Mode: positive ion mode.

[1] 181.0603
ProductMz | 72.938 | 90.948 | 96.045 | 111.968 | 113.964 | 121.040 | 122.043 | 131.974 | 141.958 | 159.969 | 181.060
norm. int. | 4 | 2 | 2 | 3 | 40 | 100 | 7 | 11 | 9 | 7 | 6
annotation | - | - | - | - | - | C6H5N2O+ (C2H4O2 lost) | - | - | - | - | C8H9N2O3+ precursor
Result: Likely formula C8H8N2O3 ([M+H]+, ion C8H9N2O3+). tR 2.0 min.

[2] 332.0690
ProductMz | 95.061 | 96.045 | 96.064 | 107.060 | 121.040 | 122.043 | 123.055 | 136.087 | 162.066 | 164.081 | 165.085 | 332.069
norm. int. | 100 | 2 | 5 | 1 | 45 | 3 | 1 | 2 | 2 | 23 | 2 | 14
annotation | C5H7N2+ | C5H6NO+ | - | C6H7N2+ | C6H5N2O+ | - | C6H7N2O+ | C7H10N3+ | C8H8N3O+ | C8H10N3O+ | - | C15H14N3O4S+ precursor
Result: Level 2: Piroxicam | C15H13N3O4S | [M+H]+ | CN1C(C(O)=Nc2ccccn2)=C(O)c2ccccc2S1(=O)=O Could also be COC(=O)Nc1nc2ccc(S(=O)(=O)c3ccccc3)cc2[nH]1. tR 3.7 min.

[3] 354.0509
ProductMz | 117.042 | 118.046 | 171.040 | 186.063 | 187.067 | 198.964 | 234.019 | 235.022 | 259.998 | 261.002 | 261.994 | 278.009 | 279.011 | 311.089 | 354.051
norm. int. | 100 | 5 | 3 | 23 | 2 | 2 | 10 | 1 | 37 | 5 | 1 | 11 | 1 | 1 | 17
annotation | C5H6N2Na+ | - | - | C8H9N3NaO+ | - | - | - | - | C10H7NNaO4S+ (C5H6N2 lost) | - | - | - | - | - | C15H13N3NaO4S+ precursor
Result: [M+Na]+ of C15H13N3O4S: Piroxicam, CN1C(C(=O)Nc2ccccn2)=C(O)c2ccccc2S1(=O)=O. tR 3.7 min.
Structure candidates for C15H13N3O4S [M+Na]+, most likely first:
Piroxicam, CN1C(C(=O)Nc2ccccn2)=C(O)c2ccccc2S1(=O)=O: 0.92
none of these: 0.08

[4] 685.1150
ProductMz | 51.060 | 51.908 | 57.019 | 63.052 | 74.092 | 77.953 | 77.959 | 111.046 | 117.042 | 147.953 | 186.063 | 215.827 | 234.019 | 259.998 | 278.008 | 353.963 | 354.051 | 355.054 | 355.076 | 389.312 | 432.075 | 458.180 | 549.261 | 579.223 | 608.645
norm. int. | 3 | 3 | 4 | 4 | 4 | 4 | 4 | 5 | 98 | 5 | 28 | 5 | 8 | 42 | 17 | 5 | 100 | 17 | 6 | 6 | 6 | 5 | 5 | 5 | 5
annotation | - | - | - | - | - | - | - | - | C5H6N2Na+ | - | C8H9N3NaO+ | - | - | C10H7NNaO4S+ | - | - | - | - | - | - | - | - | - | - | -
Result: Tentative: Piroxicam (C15H13N3O4S, [2M+Na]+), CN1C(C(O)=Nc2ccccn2)=C(O)c2ccccc2S1(=O)=O, or a close isomer. tR 3.7 min.

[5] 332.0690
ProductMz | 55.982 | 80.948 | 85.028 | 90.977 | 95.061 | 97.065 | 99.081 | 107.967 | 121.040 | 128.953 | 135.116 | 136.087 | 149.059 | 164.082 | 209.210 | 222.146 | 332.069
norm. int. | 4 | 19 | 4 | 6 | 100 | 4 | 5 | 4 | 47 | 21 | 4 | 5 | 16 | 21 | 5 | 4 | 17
annotation | - | - | - | - | C5H7N2+ | - | - | - | C6H5N2O+ | - | - | C7H10N3+ | C9H9O2+ | C8H10N3O+ | - | - | C15H14N3O4S+ precursor
Result: [M+H]+ of C15H13N3O4S: Piroxicam, CN1C(C(=O)Nc2ccccn2)=C(O)c2ccccc2S1(=O)=O. tR 6.9 min.
Structure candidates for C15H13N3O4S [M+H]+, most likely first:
Piroxicam, CN1C(C(=O)Nc2ccccn2)=C(O)c2ccccc2S1(=O)=O: 0.92
none of these: 0.08

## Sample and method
Organism or sample type: Homo sapiens
Instrument: Q Exactive
Material: blood plasma
Project: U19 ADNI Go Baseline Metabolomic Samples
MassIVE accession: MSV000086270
